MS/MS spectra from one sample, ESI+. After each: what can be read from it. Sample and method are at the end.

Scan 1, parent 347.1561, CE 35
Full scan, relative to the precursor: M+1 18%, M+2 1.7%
#1 70.029 0.628 C3H4NO+
#2 72.081 0.394 C4H10N+
#3 84.081 0.108 C5H10N+
#4 87.055 0.239 C3H7N2O+
#5 115.050 0.526 C4H7N2O2+
#6 118.086 0.089 C5H12NO2+
#7 129.066 0.083 C5H9N2O2+
#8 133.061 0.154 C4H9N2O3+
#9 141.102 0.248 C7H13N2O+
#10 152.070 0.171 C8H10NO2+ (loss of C5H13N3O5)
#11 157.061 0.548 C6H9N2O3+ (loss of C7H14N2O4)
#12 169.097 0.399 C8H13N2O2+ (loss of C5H10N2O5)
#13 173.092 0.085 C7H13N2O3+ (loss of C6H10N2O4)
#14 184.072 0.219 C7H10N3O3+ (loss of C6H13NO4)
#15 185.056 1.000 C7H9N2O4+ (loss of C6H14N2O3)
#16 198.076 0.204 C9H12NO4+ (loss of C4H11N3O3)
#17 202.082 0.160 C7H12N3O4+ (loss of C6H11NO3)
#18 212.067 0.158 C8H10N3O4+ (loss of C5H13NO3)
#19 213.050 0.080 C8H9N2O5+ (loss of C5H14N2O2)
#20 215.102 0.156 C9H15N2O4+ (loss of C4H8N2O3)
#21 230.077 0.579 C8H12N3O5+ (loss of C5H11NO2)
#22 231.061 0.103 C8H11N2O6+ (loss of C5H12N2O)
#23 232.129 0.107 C9H18N3O4+ (loss of C4H5NO3)
#24 238.118 0.120 C11H16N3O3+ (loss of C2H7NO4)
#25 266.114 0.602 C12H16N3O4+ (loss of CH7NO3)
#26 267.117 0.101
#27 284.124 0.403 C12H18N3O5+ (loss of CH5NO2)
#28 312.118 0.091 C13H18N3O6+ (loss of H2O + NH3)
Annotation: C13H23N4O7+; most likely C13H22N4O7 as [M+H]+. No structure assigned. Confidence 0.98. Retention 1.8 min.

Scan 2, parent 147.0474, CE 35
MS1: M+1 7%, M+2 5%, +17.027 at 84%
#1 41.039 0.048 C3H5+ (loss of C3H6O2S)
#2 43.018 0.329 C2H3O+ (loss of C4H8OS)
#3 45.033 0.117 C2H5O+ (loss of C4H6OS)
#4 61.011 1.000 C2H5S+ (loss of C4H6O2)
#5 69.033 0.030
#6 73.011 0.103 C3H5S+ (loss of C3H6O2)
#7 86.060 0.074
#8 87.044 0.614 C4H7O2+ (loss of C2H4S)
#9 87.063 0.083
#10 88.047 0.024
#11 101.006 0.163 C4H5OS+ (loss of C2H6O)
#12 105.037 0.032
#13 119.016 0.512 C4H7O2S+ (loss of C2H4)
#14 120.020 0.030
#15 147.047 0.248 precursor
Annotation: Ion formula probably C6H11O2S+. Confidence 0.90. Retention 1.8 min.

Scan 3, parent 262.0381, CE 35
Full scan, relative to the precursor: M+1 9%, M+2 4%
#1 60.081 0.025
#2 85.028 0.090 C4H5O2+ (loss of C5H7NO4S)
#3 119.049 0.025
#4 123.044 0.022
#5 136.076 0.741 C8H10NO+ (loss of CH2O5S)
#6 137.079 0.060
#7 147.044 0.050
#8 165.055 0.116 C9H9O3+ (loss of H3NO3S)
#9 182.081 0.030
#10 199.006 0.025
#11 203.001 0.035
#12 216.032 1.000 C8H10NO4S+ (loss of CH2O2)
#13 217.036 0.088
#14 262.038 0.041 precursor
Annotation: Composition C9H12NO6S+; not identified further. Likely class: Carboxylic acids and derivatives. Confidence 1.00. Retention 1.6 min.

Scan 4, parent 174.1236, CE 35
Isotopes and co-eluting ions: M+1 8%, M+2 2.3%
#1 57.045 0.117 C2H5N2+ (loss of C5H11NO2)
#2 71.060 0.133 C3H7N2+ (loss of C4H9NO2)
#3 75.931 0.006
#4 86.060 0.021 C4H8NO+ (loss of C3H8N2O)
#5 87.044 0.163 C4H7O2+ (loss of C3H9N3)
#6 88.087 0.022 C3H10N3+ (loss of C4H6O2)
#7 104.071 0.128 C4H10NO2+ (loss of C3H6N2)
#8 116.930 0.006
#9 125.071 0.034 C6H9N2O+ (loss of CH7NO)
#10 143.081 0.059 C6H11N2O2+ (loss of CH5N)
#11 174.124 1.000 precursor
Annotation: C7H16N3O2+; most likely C7H15N3O2 as [M+H]+. No structure assigned. Likely class: Carboxylic acids and derivatives. Confidence 0.99. Retention 1.7 min.
Possible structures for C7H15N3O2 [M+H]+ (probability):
- CN=C(NC)NCCCC(=O)O (in silico): 21%
- something else: 79%

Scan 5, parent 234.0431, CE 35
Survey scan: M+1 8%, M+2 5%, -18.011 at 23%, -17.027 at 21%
#1 104.016 0.029
#2 119.049 0.023
#3 130.032 0.025
#4 137.060 1.000 C8H9O2+ (loss of H3NO3S)
#5 138.063 0.102
#6 217.016 0.638 C8H9O5S+ (loss of NH3)
#7 218.020 0.066
#8 234.043 0.023 precursor
Annotation: Composition C8H12NO5S+; not identified further. Confidence 1.00. Retention 1.7 min.

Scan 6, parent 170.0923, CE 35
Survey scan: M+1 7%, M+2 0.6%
#1 58.985 0.007
#2 100.076 0.302 C5H10NO+ (loss of C2H2N2O)
#3 101.079 0.010
#4 119.841 0.006
#5 124.087 0.008
#6 128.070 0.013 C6H10NO2+ (loss of CH2N2)
#7 142.097 0.244 C6H12N3O+ (loss of CO)
#8 143.101 0.015
#9 170.092 1.000 precursor
Annotation: C7H12N3O2+; most likely C7H11N3O2 as [M+H]+. No structure assigned. Confidence 0.99. Retention 1.5 min.

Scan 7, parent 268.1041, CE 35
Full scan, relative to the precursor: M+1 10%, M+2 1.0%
#1 136.062 1.000 C5H6N5+ (loss of C5H8O4)
#2 137.065 0.054
#3 268.104 0.027 precursor
Annotation: Composition C10H14N5O4+; not identified further. Confidence 0.91. Retention 1.5 min.
Possible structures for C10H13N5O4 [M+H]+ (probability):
- 2-(hydroxymethyl)-5-(2-imino-1H-purin-9-yl)oxolane-3,4-diol, N=c1nc2c(c[nH]1)ncn2C1OC(CO)C(O)C1O: 19%
- Adenosine, Nc1ncnc2c1ncn2C1OC(CO)C(O)C1O: 7%
- 2-(6-aminopurin-9-yl)oxane-3,4,5-triol, Nc1ncnc2c1ncn2C1OCC(O)C(O)C1O: 7%
- Nc1nncc2c1ncn2C1OC(CO)C(O)C1O: 5%
- 2-(6-aminopurin-9-yl)-5-methoxyoxolane-3,4-diol, COC1OC(n2cnc3c(N)ncnc32)C(O)C1O: 3%
- something else: 59%

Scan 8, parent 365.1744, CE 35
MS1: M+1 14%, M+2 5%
#1 60.081 0.137 C3H10N+
#2 83.049 0.157 C5H7O+
#3 85.028 0.891 C4H5O2+
#4 86.032 0.037
#5 101.060 0.023
#6 130.086 0.086 C6H12NO2+
#7 144.102 0.115 C7H14NO2+
#8 148.043 0.030
#9 185.081 1.000 C9H13O4+ (loss of C6H16N2O2S)
#10 186.084 0.106
#11 217.053 0.054 C9H13O4S+ (loss of C6H16N2O2)
#12 278.142 0.049 C12H24NO4S+ (loss of C3H5NO2)
#13 365.174 0.564 precursor
Annotation: C15H29N2O6S+; most likely C15H28N2O6S as [M+H]+. No structure assigned. Confidence 0.73. Retention 1.6 min.
Possible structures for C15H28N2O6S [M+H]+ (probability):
- CC(SCC(N)C(=O)O)C(C)C(=O)OC(CC(=O)[O-])C[N+](C)(C)C (in silico): 12%
- something else: 88%

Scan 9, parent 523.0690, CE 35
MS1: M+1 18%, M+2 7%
#1 136.076 0.245 C8H10NO+
#2 137.079 0.036
#3 165.055 0.411 C9H9O3+
#4 166.058 0.029
#5 182.081 0.917 C9H12NO3+
#6 183.084 0.091
#7 216.032 1.000 C8H10NO4S+
#8 217.036 0.081
#9 245.012 0.045 C9H9O6S+
#10 262.038 0.680 C9H12NO6S+
#11 263.041 0.064
Annotation: Composition C18H23N2O12S2+; not identified further. Confidence 0.99. Retention 1.6 min.

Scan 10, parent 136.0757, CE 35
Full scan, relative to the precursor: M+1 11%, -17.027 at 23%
#1 55.018 0.014
#2 65.006 0.009
#3 73.028 0.015
#4 91.054 0.401 C7H7+ (loss of CH3NO)
#5 92.058 0.046
#6 93.865 0.009
#7 109.065 0.013
#8 118.065 0.022 C8H8N+ (loss of H2O)
#9 119.016 0.011
#10 119.049 0.383 C8H7O+ (loss of NH3)
#11 120.052 0.035
#12 121.065 0.030
#13 136.076 1.000 precursor
Annotation: Composition C8H10NO+; not identified further. May be an in-source fragment. Confidence 1.00. Retention 1.4 min.

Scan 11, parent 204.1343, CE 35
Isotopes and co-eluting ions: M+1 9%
#1 57.045 0.089 C2H5N2+ (loss of C6H13NO3)
#2 70.065 0.014 C4H8N+ (loss of C4H10N2O3)
#3 71.049 0.101 C4H7O+ (loss of C4H11N3O2)
#4 71.060 0.107 C3H7N2+ (loss of C5H11NO3)
#5 85.028 0.033 C4H5O2+ (loss of C4H13N3O)
#6 88.076 0.022 C4H10NO+ (loss of C4H8N2O2)
#7 98.986 0.008
#8 117.055 0.040 C5H9O3+ (loss of C3H9N3)
#9 118.031 0.007
#10 126.055 0.015 C6H8NO2+ (loss of C2H10N2O)
#11 134.081 0.230 C5H12NO3+ (loss of C3H6N2)
#12 135.085 0.013
#13 144.065 0.009
#14 144.992 0.026
#15 145.049 0.010
#16 158.062 0.007
#17 158.129 0.337 C7H16N3O+ (loss of CH2O2)
#18 159.132 0.028
#19 173.092 0.040 C7H13N2O3+ (loss of CH5N)
#20 204.134 1.000 precursor
Annotation: C8H18N3O3+; most likely C8H17N3O3 as [M+H]+. No structure assigned. Confidence 0.96. Retention 1.4 min.
Possible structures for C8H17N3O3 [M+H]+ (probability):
- CN=C(NC)NCCCC(O)C(=O)O (in silico): 22%
- something else: 78%

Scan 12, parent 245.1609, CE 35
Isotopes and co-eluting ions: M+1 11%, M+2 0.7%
#1 56.049 0.038 C3H6N+ (loss of C7H15N3O3)
#2 70.065 0.144 C4H8N+ (loss of C6H13N3O3)
#3 71.060 0.143 C3H7N2+ (loss of C7H14N2O3)
#4 86.096 0.037 C5H12N+ (loss of C5H9N3O3)
#5 88.087 0.024
#6 98.060 0.026 C5H8NO+ (loss of C5H13N3O2)
#7 101.023 0.020
#8 112.076 0.041 C6H10NO+ (loss of C4H11N3O2)
#9 114.091 0.094 C6H12NO+ (loss of C4H9N3O2)
#10 115.087 0.273 C5H11N2O+ (loss of C5H10N2O2)
#11 116.071 0.113 C5H10NO2+ (loss of C5H11N3O)
#12 127.086 0.062 C6H11N2O+ (loss of C4H10N2O2)
#13 128.071 0.021
#14 130.086 0.020
#15 132.065 0.041 C5H10NO3+ (loss of C5H11N3)
#16 139.087 0.030 C7H11N2O+ (loss of C3H10N2O2)
#17 140.071 0.023
#18 146.081 0.022
#19 157.097 0.347 C7H13N2O2+ (loss of C3H8N2O)
#20 158.081 0.615 C7H12NO3+ (loss of C3H9N3)
#21 159.084 0.038
#22 172.108 0.105 C7H14N3O2+ (loss of C3H7NO)
#23 175.108 0.312 C7H15N2O3+ (loss of C3H6N2)
#24 176.111 0.030
#25 203.150 0.188 C8H19N4O2+ (loss of C2H2O)
#26 210.076 0.034
#27 214.119 0.209 C9H16N3O3+ (loss of CH5N)
#28 245.161 1.000 precursor
Annotation: C10H21N4O3+; most likely C10H20N4O3 as [M+H]+. No structure assigned. Likely class: Carboxylic acids and derivatives. Confidence 0.98. Retention 1.6 min.
Possible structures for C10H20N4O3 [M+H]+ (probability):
- CN=C(NC)NCCCC(NC(C)=O)C(=O)O (in silico): 23%
- something else: 77%

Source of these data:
Acquired on: Thermo Orbitrap Exploris 480
Run type: pooled QC
Sample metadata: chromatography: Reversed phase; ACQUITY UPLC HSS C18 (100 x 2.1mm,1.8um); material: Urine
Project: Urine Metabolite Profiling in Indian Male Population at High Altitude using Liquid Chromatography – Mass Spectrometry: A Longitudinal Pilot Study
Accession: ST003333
